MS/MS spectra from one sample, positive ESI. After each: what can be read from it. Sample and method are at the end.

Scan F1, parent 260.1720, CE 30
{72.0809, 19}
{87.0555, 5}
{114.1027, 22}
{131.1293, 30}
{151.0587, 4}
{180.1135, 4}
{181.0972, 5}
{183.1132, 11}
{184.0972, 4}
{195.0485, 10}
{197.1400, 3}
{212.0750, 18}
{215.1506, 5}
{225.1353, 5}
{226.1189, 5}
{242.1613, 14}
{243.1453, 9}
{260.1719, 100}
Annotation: Ion C10H22N5O3+, likely [M+H]+ of C10H21N5O3; structure open. Estimated probability 1.00. Elutes at 9.2 min.
Chance of each structure for C10H21N5O3 [M+H]+: N=C(N)NCCCCNC(=O)CCC(N)C(=O)O (in silico): 22% | other: 78%
Annotated peaks: 260.1719 C10H22N5O3+ (precursor) | 243.1453 C10H19N4O3+ loss of NH3 | 242.1613 C10H20N5O2+ loss of H2O | 225.1353 C10H17N4O2+ loss of H2O + NH3 | 215.1506 C9H19N4O2+ loss of CH3NO | 197.1400 C9H17N4O+ loss of CH5NO2 | 183.1132 C9H15N2O2+ loss of CH7N3O | 181.0972 C9H13N2O2+ loss of CH9N3O | 180.1135 C9H14N3O+ loss of CH8N2O2 | 131.1293 C5H15N4+ loss of C5H7NO3 | 114.1027 C5H12N3+ loss of C5H10N2O3 | 87.0555 C3H7N2O+ loss of C7H15N3O2 | 72.0809 C4H10N+ loss of C6H12N4O3

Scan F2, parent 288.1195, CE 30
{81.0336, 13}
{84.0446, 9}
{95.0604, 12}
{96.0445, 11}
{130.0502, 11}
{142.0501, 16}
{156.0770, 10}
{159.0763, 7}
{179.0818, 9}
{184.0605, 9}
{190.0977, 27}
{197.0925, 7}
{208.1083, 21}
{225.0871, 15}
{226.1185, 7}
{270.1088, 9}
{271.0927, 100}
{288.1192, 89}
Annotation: The ion is C11H18N3O6+. Estimated probability 0.99. Elutes at 9.2 min.
Annotated peaks: 288.1192 C11H18N3O6+ (precursor) | 271.0927 C11H15N2O6+ loss of NH3 | 270.1088 C11H16N3O5+ loss of H2O | 226.1185 C10H16N3O3+ loss of CH2O3 | 225.0871 C10H13N2O4+ loss of CH5NO2 | 208.1083 C10H14N3O2+ loss of CH4O4 | 197.0925 C9H13N2O3+ loss of C2H5NO3 | 190.0977 C10H12N3O+ loss of CH6O5 | 184.0605 C8H10NO4+ loss of C3H8N2O2 | 179.0818 C9H11N2O2+ loss of C2H7NO4 | 159.0763 C6H11N2O3+ loss of C5H7NO3 | 156.0770 C6H10N3O2+ loss of C5H8O4 | 142.0501 C6H8NO3+ loss of C5H10N2O3 | 130.0502 C5H8NO3+ loss of C6H10N2O3 | 96.0445 C5H6NO+ loss of C6H12N2O5 | 95.0604 C5H7N2+ loss of C6H11NO6 | 84.0446 C4H6NO+ | 81.0336 C5H5O+

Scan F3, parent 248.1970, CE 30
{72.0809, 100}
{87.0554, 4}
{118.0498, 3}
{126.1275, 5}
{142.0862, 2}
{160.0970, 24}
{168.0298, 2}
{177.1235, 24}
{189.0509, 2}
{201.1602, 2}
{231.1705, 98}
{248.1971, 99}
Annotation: Ion C11H26N3O3+, likely [M+H]+ of C11H25N3O3; structure open. Estimated probability 0.98. Elutes at 9.3 min.
Chance of each structure for C11H25N3O3 [M+H]+: NCCCCNCCCCNC(=O)C(O)CO (in silico): 12% | other: 88%
Annotated peaks: 248.1971 C11H26N3O3+ (precursor) | 231.1705 C11H23N2O3+ loss of NH3 | 177.1235 C7H17N2O3+ loss of C4H9N | 160.0970 C7H14NO3+ loss of C4H12N2 | 126.1275 C8H16N+ loss of C3H10N2O3 | 72.0809 C4H10N+ loss of C7H16N2O3

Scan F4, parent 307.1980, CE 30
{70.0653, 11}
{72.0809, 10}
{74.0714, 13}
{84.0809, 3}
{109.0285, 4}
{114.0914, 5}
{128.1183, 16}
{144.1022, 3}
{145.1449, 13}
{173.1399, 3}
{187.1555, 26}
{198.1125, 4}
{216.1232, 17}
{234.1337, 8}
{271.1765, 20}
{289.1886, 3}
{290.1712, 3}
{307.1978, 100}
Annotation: Ion C12H27N4O5+, likely [M+H]+ of C12H26N4O5; structure open. Estimated probability 0.90. Elutes at 9.4 min.
Annotated peaks: 307.1978 C12H27N4O5+ (precursor) | 290.1712 C12H24N3O5+ loss of NH3 | 271.1765 C12H23N4O3+ loss of 2 H2O | 234.1337 C10H20NO5+ loss of C2H7N3 | 216.1232 C10H18NO4+ loss of C2H9N3O | 198.1125 C10H16NO3+ loss of C2H11N3O2 | 187.1555 C8H19N4O+ loss of C4H8O4 | 173.1399 C7H17N4O+ loss of C5H10O4 | 145.1449 C6H17N4+ loss of C6H10O5 | 144.1022 C7H14NO2+ loss of C5H13N3O3 | 128.1183 C6H14N3+ loss of C6H13NO5 | 114.0914 C6H12NO+ loss of C6H15N3O4 | 109.0285 C6H5O2+ loss of C6H22N4O3 | 84.0809 C5H10N+ | 72.0809 C4H10N+ | 70.0653 C4H8N+

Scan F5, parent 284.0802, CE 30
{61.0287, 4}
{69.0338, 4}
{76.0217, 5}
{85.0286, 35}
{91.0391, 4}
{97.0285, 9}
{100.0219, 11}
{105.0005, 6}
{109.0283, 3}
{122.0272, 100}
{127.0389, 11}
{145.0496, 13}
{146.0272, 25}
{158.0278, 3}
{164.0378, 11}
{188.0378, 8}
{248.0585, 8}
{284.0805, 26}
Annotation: Ion C9H18NO7S+, likely [M+H]+ of C9H17NO7S; structure open. Estimated probability 0.94. Elutes at 9.5 min.
Chance of each structure for C9H17NO7S [M+H]+: O=C(O)C1CSC(C(O)C(O)C(O)C(O)CO)N1: 16% | O=C(O)C(CS)NC1OC(CO)C(O)C(O)C1O: 4% | O=CC(NC(CS)C(=O)O)C(O)C(O)C(O)CO: 4% | other: 76%
Annotated peaks: 284.0805 C9H18NO7S+ (precursor) | 248.0585 C9H14NO5S+ loss of 2 H2O | 188.0378 C7H10NO3S+ loss of C2H8O4 | 164.0378 C5H10NO3S+ loss of C4H8O4 | 146.0272 C5H8NO2S+ loss of C4H10O5 | 145.0496 C6H9O4+ loss of C3H9NO3S | 127.0389 C6H7O3+ loss of C3H11NO4S | 122.0272 C3H8NO2S+ loss of C6H10O5 | 105.0005 C3H5O2S+ loss of C6H13NO5 | 100.0219 C4H6NS+ loss of C5H12O7 | 97.0285 C5H5O2+ loss of C4H13NO5S | 85.0286 C4H5O2+ loss of C5H13NO5S | 76.0217 C2H6NS+

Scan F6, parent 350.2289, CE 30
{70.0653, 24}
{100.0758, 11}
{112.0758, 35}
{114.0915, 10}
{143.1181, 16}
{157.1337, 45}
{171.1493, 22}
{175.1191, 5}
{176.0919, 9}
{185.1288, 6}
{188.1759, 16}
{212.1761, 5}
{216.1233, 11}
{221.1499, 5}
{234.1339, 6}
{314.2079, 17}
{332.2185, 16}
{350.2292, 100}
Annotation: Ion C15H32N3O6+, likely [M+H]+ of C15H31N3O6; structure open. Estimated probability 0.95. Elutes at 9.6 min.
Annotated peaks: 350.2292 C15H32N3O6+ (precursor) | 332.2185 C15H30N3O5+ loss of H2O | 314.2079 C15H28N3O4+ loss of 2 H2O | 234.1339 C10H20NO5+ loss of C5H12N2O | 221.1499 C9H21N2O4+ loss of C6H11NO2 | 216.1233 C10H18NO4+ loss of C5H14N2O2 | 212.1761 C11H22N3O+ loss of C4H10O5 | 188.1759 C9H22N3O+ loss of C6H10O5 | 185.1288 C9H17N2O2+ loss of C6H15NO4 | 176.0919 C7H14NO4+ loss of C8H18N2O2 | 171.1493 C9H19N2O+ loss of C6H13NO5 | 157.1337 C8H17N2O+ loss of C7H15NO5 | 143.1181 C7H15N2O+ | 114.0915 C6H12NO+ | 112.0758 C6H10NO+ | 100.0758 C5H10NO+ | 70.0653 C4H8N+

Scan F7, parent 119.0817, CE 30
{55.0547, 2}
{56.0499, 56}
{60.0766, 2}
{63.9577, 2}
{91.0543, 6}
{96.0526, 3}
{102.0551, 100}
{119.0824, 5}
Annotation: The ion is C4H11N2O2+. Estimated probability 1.00. Elutes at 9.7 min.
Chance of each structure for C4H10N2O2 [M+H]+: N-(2-Aminoethyl)glycine, NCCNCC(=O)O: 18% | 2,4-Diaminobutyric acid, NCCC(N)C(=O)O: 13% | other: 69%
Annotated peaks: 119.0824 C4H11N2O2+ (precursor) | 102.0551 C4H8NO2+ loss of NH3 | 56.0499 C3H6N+ loss of CH5NO2

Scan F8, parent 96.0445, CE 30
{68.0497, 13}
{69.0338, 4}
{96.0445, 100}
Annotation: Ion C5H6NO+, likely [M+H]+ of C5H5NO; structure open. Estimated probability 0.93. Elutes at 9.9 min.
Annotated peaks: 96.0445 C5H6NO+ (precursor) | 69.0338 C4H5O+ loss of HCN | 68.0497 C4H6N+ loss of CO

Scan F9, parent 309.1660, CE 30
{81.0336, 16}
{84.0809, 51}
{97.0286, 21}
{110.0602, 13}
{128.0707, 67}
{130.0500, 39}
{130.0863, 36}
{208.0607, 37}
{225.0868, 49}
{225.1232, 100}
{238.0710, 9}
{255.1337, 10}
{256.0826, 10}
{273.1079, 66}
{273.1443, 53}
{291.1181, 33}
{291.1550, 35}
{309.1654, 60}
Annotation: Ion C12H25N2O7+, likely [M+H]+ of C12H24N2O7; structure open. Estimated probability 0.97. Elutes at 9.9 min.
Chance of each structure for C12H24N2O7 [M+H]+: fructosyl-lysine, NC(CCCCNCC(=O)C(O)C(O)C(O)CO)C(=O)O: 27% | e-Fructoselysine, NC(CCCCNCC1(O)OC(CO)C(O)C1O)C(=O)O: 4% | other: 69%
Annotated peaks: 309.1654 C12H25N2O7+ (precursor) | 291.1550 C12H23N2O6+ loss of H2O | 273.1443 C12H21N2O5+ loss of 2 H2O | 255.1337 C12H19N2O4+ loss of 3 H2O | 225.1232 C11H17N2O3+ loss of CH8O4 | 225.0868 C10H13N2O4+ loss of C2H12O3 | 130.0863 C6H12NO2+ loss of C6H13NO5 | 130.0500 C5H8NO3+ loss of C7H17NO4 | 128.0707 C6H10NO2+ loss of C6H15NO5 | 110.0602 C6H8NO+ loss of C6H17NO6 | 97.0286 C5H5O2+ | 84.0809 C5H10N+ | 81.0336 C5H5O+

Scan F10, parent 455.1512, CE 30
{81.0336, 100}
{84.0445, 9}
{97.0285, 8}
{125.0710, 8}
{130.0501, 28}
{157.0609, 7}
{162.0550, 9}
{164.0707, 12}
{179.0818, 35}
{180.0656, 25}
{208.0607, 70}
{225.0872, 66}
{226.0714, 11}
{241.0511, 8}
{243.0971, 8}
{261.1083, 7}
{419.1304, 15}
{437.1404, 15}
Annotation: The ion is C16H27N2O13+. This ion alone may not settle the call. Estimated probability 0.94. Elutes at 10.0 min.
Annotated peaks: 437.1404 C16H25N2O12+ loss of H2O | 419.1304 C16H23N2O11+ loss of 2 H2O | 261.1083 C10H17N2O6+ loss of C6H10O7 | 243.0971 C10H15N2O5+ | 226.0714 C10H12NO5+ | 225.0872 C10H13N2O4+ | 208.0607 C10H10NO4+ | 180.0656 C9H10NO3+ | 179.0818 C9H11N2O2+ | 164.0707 C9H10NO2+ | 162.0550 C9H8NO2+ | 157.0609 C6H9N2O3+ | 130.0501 C5H8NO3+ | 125.0710 C6H9N2O+ | 97.0285 C5H5O2+ | 84.0445 C4H6NO+ | 81.0336 C5H5O+

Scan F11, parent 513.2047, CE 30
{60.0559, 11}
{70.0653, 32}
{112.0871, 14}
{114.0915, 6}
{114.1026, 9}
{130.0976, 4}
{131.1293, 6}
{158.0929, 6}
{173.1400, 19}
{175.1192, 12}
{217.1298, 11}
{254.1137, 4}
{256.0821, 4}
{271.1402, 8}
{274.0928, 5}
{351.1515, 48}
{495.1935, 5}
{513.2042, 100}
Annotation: Ion C18H33N4O13+, likely [M+H]+ of C18H32N4O13; structure open. Estimated probability 0.96. Elutes at 10.0 min.
Annotated peaks: 513.2042 C18H33N4O13+ (precursor) | 495.1935 C18H31N4O12+ loss of H2O | 351.1515 C12H23N4O8+ loss of C6H10O5 | 274.0928 C11H16NO7+ | 271.1402 C11H19N4O4+ | 256.0821 C11H14NO6+ | 254.1137 C11H16N3O4+ | 217.1298 C8H17N4O3+ | 175.1192 C6H15N4O2+ | 173.1400 C7H17N4O+ | 158.0929 C6H12N3O2+ | 131.1293 C5H15N4+ | 130.0976 C5H12N3O+ | 114.1026 C5H12N3+ | 114.0915 C6H12NO+ | 112.0871 C5H10N3+ | 70.0653 C4H8N+

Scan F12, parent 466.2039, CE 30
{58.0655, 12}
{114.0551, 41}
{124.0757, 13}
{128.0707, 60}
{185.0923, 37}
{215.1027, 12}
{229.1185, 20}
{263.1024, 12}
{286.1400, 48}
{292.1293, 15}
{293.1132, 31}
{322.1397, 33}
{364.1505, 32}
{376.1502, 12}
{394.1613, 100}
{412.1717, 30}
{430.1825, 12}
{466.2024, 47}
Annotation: Ion C18H32N3O11+, likely [M+H]+ of C18H31N3O11; structure open. Estimated probability 0.93. Elutes at 10.1 min.
Annotated peaks: 466.2024 C18H32N3O11+ (precursor) | 430.1825 C18H28N3O9+ loss of 2 H2O | 412.1717 C18H26N3O8+ loss of 3 H2O | 394.1613 C18H24N3O7+ loss of H8O4 | 376.1502 C18H22N3O6+ loss of H10O5 | 364.1505 C17H22N3O6+ loss of CH10O5 | 322.1397 C15H20N3O5+ loss of C3H12O6 | 286.1400 C12H20N3O5+ loss of C6H12O6 | 229.1185 C10H17N2O4+ | 215.1027 C9H15N2O4+ | 185.0923 C8H13N2O3+ | 128.0707 C6H10NO2+ | 124.0757 C7H10NO+ | 114.0551 C5H8NO2+ | 58.0655 C3H8N+

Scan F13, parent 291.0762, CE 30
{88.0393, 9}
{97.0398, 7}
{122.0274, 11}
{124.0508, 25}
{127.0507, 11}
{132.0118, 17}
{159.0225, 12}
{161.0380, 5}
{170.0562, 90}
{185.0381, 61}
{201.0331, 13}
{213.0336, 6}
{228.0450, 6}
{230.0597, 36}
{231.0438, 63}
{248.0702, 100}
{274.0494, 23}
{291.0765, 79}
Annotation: Ion C9H15N4O5S+, likely [M+H]+ of C9H14N4O5S; structure open. Estimated probability 0.94. Elutes at 10.1 min.
Annotated peaks: 291.0765 C9H15N4O5S+ (precursor) | 274.0494 C9H12N3O5S+ loss of NH3 | 248.0702 C8H14N3O4S+ loss of HNCO | 231.0438 C8H11N2O4S+ loss of CH4N2O | 230.0597 C8H12N3O3S+ loss of CH3NO2 | 228.0450 C8H10N3O3S+ loss of CH5NO2 | 213.0336 C8H9N2O3S+ loss of CH6N2O2 | 201.0331 C7H9N2O3S+ loss of C2H6N2O2 | 185.0381 C7H9N2O2S+ loss of C2H6N2O3 | 170.0562 C6H8N3O3+ loss of C3H7NO2S | 161.0380 C5H9N2O2S+ loss of C4H6N2O3 | 159.0225 C5H7N2O2S+ loss of C4H8N2O3 | 132.0118 C4H6NO2S+ loss of C5H9N3O3 | 127.0507 C5H7N2O2+ loss of C4H8N2O3S | 124.0508 C5H6N3O+ loss of C4H9NO4S | 122.0274 C3H8NO2S+ loss of C6H7N3O3 | 97.0398 C4H5N2O+ loss of C5H10N2O4S | 88.0393 C3H6NO2+

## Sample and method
Organism or sample type: Arabidopsis thaliana
Mass spectrometer: Thermo Q Exactive HF hybrid Orbitrap
Sample: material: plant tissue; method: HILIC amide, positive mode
Title: Arabidopsis Nit1 knockout metabolomics
Accession: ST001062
